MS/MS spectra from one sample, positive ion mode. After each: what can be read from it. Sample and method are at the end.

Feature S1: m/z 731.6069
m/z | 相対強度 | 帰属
124.999 | 3 | 
184.073 | 100 | C5H15NO4P+
185.078 | 6 | 
186.076 | 2 | 
339.290 | 9 | C21H39O3+
587.544 | 2 | 
589.552 | 2 | 
728.556 | 4 | 
729.558 | 3 | 
731.604 | 18 | C41H84N2O6P+ (precursor)
-> [M+H]+ of SM 36:1;O2, C41H83N2O6P (rule-based lipid annotation). Sum composition; the individual chains are not resolved. Retention 10.5 min.

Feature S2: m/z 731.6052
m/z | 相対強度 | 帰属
125.000 | 3 | 
184.073 | 100 | C5H15NO4P+
185.073 | 5 | 
339.289 | 11 | C21H39O3+
340.296 | 3 | 
390.279 | 3 | 
392.286 | 2 | 
587.537 | 4 | 
728.551 | 10 | 
729.556 | 3 | 
731.605 | 19 | C41H84N2O6P+ (precursor)
-> SM 36:1;O2, C41H83N2O6P, [M+H]+; sphingomyelin by its class-specific fragments. Retention 10.5 min.

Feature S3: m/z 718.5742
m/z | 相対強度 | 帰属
125.000 | 2 | 
184.073 | 100 | C5H15NO4P+
185.074 | 2 | 
264.269 | 11 | C18H34N+
265.269 | 3 | 
282.280 | 2 | 
518.487 | 2 | 
536.509 | 6 | 
577.520 | 7 | C37H69O4+
578.523 | 4 | 
698.558 | 6 | 
699.563 | 4 | 
716.554 | 3 | 
718.573 | 16 | C40H81NO7P+ (precursor)
-> ether phosphatidylcholine; PC O-32:1; C40H80NO7P; [M+H]+. Retention 10.5 min.

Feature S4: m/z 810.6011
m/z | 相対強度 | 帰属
86.097 | 2 | 
125.000 | 3 | 
146.981 | 4 | 
184.073 | 100 | C5H15NO4P+
185.076 | 7 | 
749.514 | 2 | 
807.567 | 3 | 
808.581 | 8 | 
810.603 | 18 | C46H85NO8P+ (precursor)
-> Ion C46H85NO8P+, likely [M+H]+ of C46H84NO8P; structure open. Class: Glycerophospholipids. Retention 10.5 min.

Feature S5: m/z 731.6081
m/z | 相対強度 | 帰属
125.000 | 4 | 
184.073 | 100 | C5H15NO4P+
185.077 | 5 | 
339.291 | 11 | 
390.275 | 3 | 
728.536 | 4 | 
729.559 | 4 | 
731.603 | 16 | C41H84N2O6P+ (precursor)
-> [M+H]+ of SM 36:1;O2, C41H83N2O6P (rule-based lipid annotation). Retention 10.5 min.

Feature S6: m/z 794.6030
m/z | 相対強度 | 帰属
184.074 | 100 | C5H15NO4P+
185.077 | 4 | 
651.535 | 5 | 
652.545 | 3 | 
653.552 | 5 | 
654.555 | 5 | 
725.549 | 4 | C42H78O7P+ (C4H7N lost)
726.553 | 5 | 
790.538 | 2 | 
791.551 | 4 | 
791.597 | 2 | 
792.562 | 7 | 
792.595 | 9 | 
794.607 | 20 | C46H85NO7P+ (precursor)
-> Lipid: PC O-38:5 (C46H84NO7P, [M+H]+). Sum composition; the individual chains are not resolved. Retention 10.5 min.

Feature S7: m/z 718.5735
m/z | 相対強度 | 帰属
125.000 | 3 | 
184.074 | 100 | C5H15NO4P+
185.074 | 5 | 
264.267 | 13 | 
265.273 | 4 | 
282.277 | 2 | 
518.495 | 4 | 
536.503 | 7 | C34H66NO3+
577.522 | 9 | C37H69O4+
578.517 | 3 | 
698.551 | 6 | 
699.568 | 2 | 
716.527 | 3 | 
718.573 | 23 | C40H81NO7P+ (precursor)
-> Lipid: PC O-32:1 (C40H80NO7P, [M+H]+). Only the total of carbons and double bonds is known. Retention 10.6 min.

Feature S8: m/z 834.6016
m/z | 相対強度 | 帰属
125.000 | 3 | 
184.073 | 100 | C5H15NO4P+
185.077 | 6 | 
651.535 | 19 | 
652.540 | 7 | 
653.540 | 2 | 
830.558 | 3 | 
831.571 | 8 | 
832.578 | 6 | 
834.602 | 44 | C48H85NO8P+ (precursor)
-> PC 40:6, C48H84NO8P, [M+H]+; phosphatidylcholine by its class-specific fragments. Retention 10.6 min.

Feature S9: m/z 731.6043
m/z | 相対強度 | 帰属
124.998 | 2 | 
184.073 | 100 | C5H15NO4P+
185.076 | 6 | 
339.288 | 18 | 
340.292 | 6 | 
390.275 | 6 | C20H41NO4P+
392.291 | 2 | 
587.539 | 4 | 
589.559 | 3 | 
728.557 | 9 | 
729.561 | 5 | 
731.608 | 14 | C41H84N2O6P+ (precursor)
-> Fragments are those of a sphingomyelin. Mass fits SM 36:1;O2, C41H83N2O6P, as [M+H]+. Retention 10.6 min.

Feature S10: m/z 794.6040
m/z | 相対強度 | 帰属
164.009 | 4 | 
184.074 | 100 | C5H15NO4P+
185.078 | 9 | 
651.537 | 4 | 
652.533 | 5 | 
653.550 | 5 | 
654.546 | 4 | 
655.565 | 5 | C43H75O4+
666.483 | 4 | C38H69NO6P+
725.555 | 12 | C45H76NO4P+•
791.541 | 4 | 
791.586 | 4 | 
792.559 | 15 | 
794.602 | 40 | C46H85NO7P+ (precursor)
-> Level 3: PC O-38:5 | C46H84NO7P | [M+H]+. Retention 10.6 min.

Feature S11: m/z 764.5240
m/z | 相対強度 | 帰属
86.098 | 2 | 
125.000 | 2 | 
184.074 | 100 | C5H15NO4P+
185.077 | 9 | 
341.305 | 4 | C21H41O3+
623.502 | 15 | 
624.506 | 8 | 
627.528 | 12 | 
705.486 | 2 | 
760.584 | 11 | 
761.587 | 14 | 
762.532 | 3 | 
762.599 | 5 | 
764.533 | 8 | 
-> Composition C43H75NO8P+; not identified further. Retention 10.6 min.

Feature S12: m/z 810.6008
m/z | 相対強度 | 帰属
86.097 | 2 | 
125.000 | 4 | C2H6O4P+
146.982 | 3 | 
184.073 | 100 | C5H15NO4P+
185.077 | 6 | 
625.514 | 2 | 
806.566 | 3 | 
807.566 | 7 | 
808.582 | 16 | 
810.602 | 39 | C46H85NO8P+ (precursor)
-> Ion C46H85NO8P+, likely [M+H]+ of C46H84NO8P; structure open. Retention 10.7 min.

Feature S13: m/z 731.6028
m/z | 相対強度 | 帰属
124.999 | 3 | 
184.074 | 100 | C5H15NO4P+
185.076 | 4 | 
265.252 | 2 | 
339.289 | 25 | C21H39O3+
340.294 | 4 | 
390.279 | 4 | 
462.297 | 2 | 
587.539 | 6 | 
588.539 | 2 | 
728.565 | 9 | 
729.567 | 5 | 
731.603 | 12 | C41H84N2O6P+ (precursor)
-> Lipid: SM 36:1;O2 (C41H83N2O6P, [M+H]+). Retention 10.7 min.

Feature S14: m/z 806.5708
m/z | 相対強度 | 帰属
125.001 | 3 | 
146.981 | 6 | 
184.074 | 100 | C5H15NO4P+
185.078 | 3 | 
266.993 | 4 | 
284.001 | 9 | 
623.500 | 3 | 
747.502 | 2 | 
804.560 | 4 | 
806.568 | 14 | C46H81NO8P+ (precursor)
-> Ion C46H81NO8P+, likely [M+H]+ of C46H80NO8P; structure open. Retention 10.8 min.

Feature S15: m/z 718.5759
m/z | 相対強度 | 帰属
125.000 | 3 | 
184.074 | 100 | C5H15NO4P+
185.077 | 5 | 
264.268 | 10 | C18H34N+
265.276 | 4 | 
538.518 | 5 | C34H68NO3+
556.528 | 6 | C34H70NO4+
574.485 | 3 | 
577.518 | 11 | C37H69O4+
578.518 | 4 | 
698.552 | 8 | 
699.544 | 3 | 
716.554 | 3 | 
718.572 | 22 | C40H81NO7P+ (precursor)
-> ether phosphatidylcholine; PC O-32:1; C40H80NO7P; [M+H]+. Retention 10.8 min.

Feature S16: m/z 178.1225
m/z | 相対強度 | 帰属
91.057 | 12 | 
101.004 | 5 | 
119.050 | 41 | C8H7O+ (C3H9N lost)
178.124 | 100 | C11H16NO+ (precursor)
-> Composition C11H16NO+; not identified further. Retention 10.8 min.

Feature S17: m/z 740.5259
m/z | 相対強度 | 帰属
81.071 | 6 | C6H9+
125.000 | 5 | C2H6O4P+
175.144 | 5 | 
184.073 | 100 | C5H15NO4P+
263.236 | 5 | C18H31O+
597.486 | 16 | 
598.494 | 13 | C35H69NO4P+
599.506 | 63 | C39H67O4+
600.508 | 40 | 
603.538 | 25 | C39H71O4+
681.473 | 5 | 
738.512 | 15 | 
738.554 | 9 | 
740.525 | 45 | C41H75NO8P+ (precursor)
-> Composition C41H75NO8P+; not identified further. Class: Glycerophospholipids. Retention 10.8 min.

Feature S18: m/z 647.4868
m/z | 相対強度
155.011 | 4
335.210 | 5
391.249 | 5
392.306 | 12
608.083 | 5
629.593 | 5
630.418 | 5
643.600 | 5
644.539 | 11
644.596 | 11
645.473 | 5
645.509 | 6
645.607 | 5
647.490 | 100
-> No confident match or formula. Retention 10.8 min.

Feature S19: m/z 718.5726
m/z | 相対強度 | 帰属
124.999 | 6 | C2H6O4P+
184.073 | 100 | C5H15NO4P+
185.077 | 9 | 
264.274 | 3 | 
574.493 | 4 | 
577.521 | 10 | C37H69O4+
578.528 | 3 | 
715.552 | 2 | 
716.550 | 5 | 
718.570 | 19 | C40H81NO7P+ (precursor)
-> Lipid: PC O-32:1 (C40H80NO7P, [M+H]+). Retention 10.9 min.

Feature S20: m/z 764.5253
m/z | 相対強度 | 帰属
125.000 | 6 | C2H6O4P+
184.073 | 100 | C5H15NO4P+
185.076 | 9 | 
282.282 | 6 | 
582.549 | 11 | 
600.558 | 17 | 
601.550 | 11 | 
623.504 | 22 | C41H67O4+
624.504 | 6 | 
627.529 | 12 | 
760.593 | 5 | 
761.585 | 17 | 
762.600 | 10 | 
764.523 | 12 | C43H75NO8P+ (precursor)
-> Composition C43H75NO8P+; not identified further. Class: Glycerophospholipids. Retention 10.9 min.

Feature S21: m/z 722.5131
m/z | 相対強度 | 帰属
184.074 | 62 | C5H15NO4P+
359.258 | 71 | C23H35O3+
360.260 | 20 | 
361.271 | 6 | 
364.263 | 40 | 
365.267 | 7 | 
482.266 | 7 | C25H41NO6P+
542.492 | 9 | C36H64NO2+
581.494 | 23 | C39H65O3+
582.498 | 9 | 
666.484 | 13 | C38H69NO6P+ (C3H4O lost)
719.580 | 12 | 
720.567 | 15 | 
722.512 | 100 | C41H73NO7P+ (precursor)
-> Composition C41H73NO7P+; not identified further. Retention 10.9 min.

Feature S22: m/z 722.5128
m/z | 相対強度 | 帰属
184.074 | 39 | C5H15NO4P+
266.283 | 6 | C18H36N+
279.269 | 8 | C19H35O+
359.258 | 80 | C23H35O3+
360.262 | 20 | 
364.261 | 36 | C18H39NO4P+
365.264 | 7 | 
482.268 | 11 | C25H41NO6P+
581.493 | 28 | C39H65O3+
582.497 | 11 | 
666.488 | 6 | C38H69NO6P+ (C3H4O lost)
719.572 | 11 | 
720.575 | 10 | 
722.513 | 100 | C41H73NO7P+ (precursor)
-> Composition C41H73NO7P+; not identified further. Retention 11.0 min.

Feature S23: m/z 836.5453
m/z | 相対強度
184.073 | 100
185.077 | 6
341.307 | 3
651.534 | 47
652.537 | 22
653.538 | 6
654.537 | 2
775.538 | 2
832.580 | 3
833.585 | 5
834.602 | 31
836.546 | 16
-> phosphatidylserine; PS 40:6; C46H78NO10P; [M+H]+. Retention 11.0 min.

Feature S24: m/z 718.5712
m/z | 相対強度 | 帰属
119.087 | 7 | 
125.001 | 6 | C2H6O4P+
131.085 | 6 | C10H11+
184.073 | 100 | C5H15NO4P+
201.163 | 8 | 
266.287 | 5 | 
279.268 | 12 | C19H35O+
359.258 | 57 | C23H35O3+
360.258 | 7 | 
364.264 | 20 | 
482.263 | 7 | 
577.525 | 12 | 
581.495 | 21 | 
718.576 | 22 | C40H81NO7P+ (precursor)
-> Lipid: PC O-32:1 (C40H80NO7P, [M+H]+). Sum composition; the individual chains are not resolved. Retention 11.0 min.

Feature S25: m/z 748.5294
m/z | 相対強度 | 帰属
119.085 | 9 | C9H11+
135.119 | 8 | 
184.074 | 100 | C5H15NO4P+
361.273 | 54 | C23H37O3+
362.274 | 15 | 
388.257 | 25 | 
389.265 | 9 | 
605.546 | 21 | 
606.558 | 7 | 
607.512 | 21 | C41H67O3+
745.500 | 12 | 
745.559 | 8 | 
746.568 | 26 | 
748.529 | 61 | C43H75NO7P+ (precursor)
-> Tentative composition C43H75NO7P+. Class: Glycerophospholipids. Retention 11.0 min.

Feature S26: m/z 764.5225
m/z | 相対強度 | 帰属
119.086 | 3 | 
184.073 | 31 | C5H15NO4P+
185.076 | 3 | 
239.238 | 3 | 
282.279 | 3 | 
600.558 | 3 | 
623.504 | 100 | C41H67O4+
624.507 | 41 | 
625.511 | 10 | 
627.540 | 6 | 
760.590 | 5 | 
761.586 | 8 | 
762.589 | 3 | 
764.524 | 74 | C43H75NO8P+ (precursor)
-> Composition C43H75NO8P+; not identified further. Retention 11.0 min.

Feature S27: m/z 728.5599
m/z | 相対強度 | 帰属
184.073 | 100 | C5H15NO4P+
185.073 | 4 | 
337.279 | 4 | 
339.289 | 38 | C21H39O3+
340.291 | 5 | 
390.278 | 8 | 
392.289 | 6 | 
542.494 | 11 | C36H64NO2+
587.543 | 6 | C39H71O3+
589.561 | 5 | 
666.479 | 10 | 
725.556 | 30 | 
726.561 | 13 | 
728.558 | 24 | C41H79NO7P+ (precursor)
-> Composition C41H79NO7P+; not identified further. Class: Glycerophospholipids. Retention 11.0 min.

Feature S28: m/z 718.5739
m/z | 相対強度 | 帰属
184.073 | 100 | C5H15NO4P+
185.079 | 5 | 
266.282 | 4 | 
279.261 | 3 | 
328.265 | 3 | 
359.258 | 28 | C23H35O3+
360.259 | 4 | 
364.260 | 7 | C18H39NO4P+
577.518 | 18 | C37H69O4+
578.520 | 6 | 
581.498 | 3 | 
715.521 | 3 | 
716.562 | 4 | 
718.575 | 17 | C40H81NO7P+ (precursor)
-> ether phosphatidylcholine; PC O-32:1; C40H80NO7P; [M+H]+. Only the total of carbons and double bonds is known. Retention 11.1 min.

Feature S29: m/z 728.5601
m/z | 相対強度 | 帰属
125.000 | 6 | C2H6O4P+
146.981 | 6 | 
184.073 | 100 | C5H15NO4P+
185.078 | 5 | 
339.290 | 30 | C21H39O3+
340.297 | 9 | 
390.276 | 8 | C20H41NO4P+
392.293 | 7 | 
542.492 | 12 | C36H64NO2+
587.541 | 10 | C39H71O3+
666.485 | 11 | C38H69NO6P+ (C3H10O lost)
725.556 | 35 | 
726.553 | 19 | 
728.558 | 29 | 
-> Composition C41H79NO7P+; not identified further. Retention 11.1 min.

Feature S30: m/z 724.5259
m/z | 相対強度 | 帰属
184.074 | 100 | C5H15NO4P+
279.265 | 24 | 
337.272 | 43 | 
339.287 | 27 | 
359.258 | 93 | C23H35O3+
364.261 | 29 | C18H39NO4P+
542.490 | 45 | 
582.500 | 17 | C35H69NO3P+
583.509 | 35 | C39H67O3+
584.514 | 17 | 
666.484 | 51 | C38H69NO6P+ (C3H6O lost)
667.491 | 17 | C38H70NO6P+•
722.508 | 54 | 
724.527 | 79 | C41H75NO7P+ (precursor)
-> Composition C41H75NO7P+; not identified further. Retention 11.2 min.

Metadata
Organism: Mus musculus
Acquired on: maXis
This injection: health: autism spectrum disorder model
Title: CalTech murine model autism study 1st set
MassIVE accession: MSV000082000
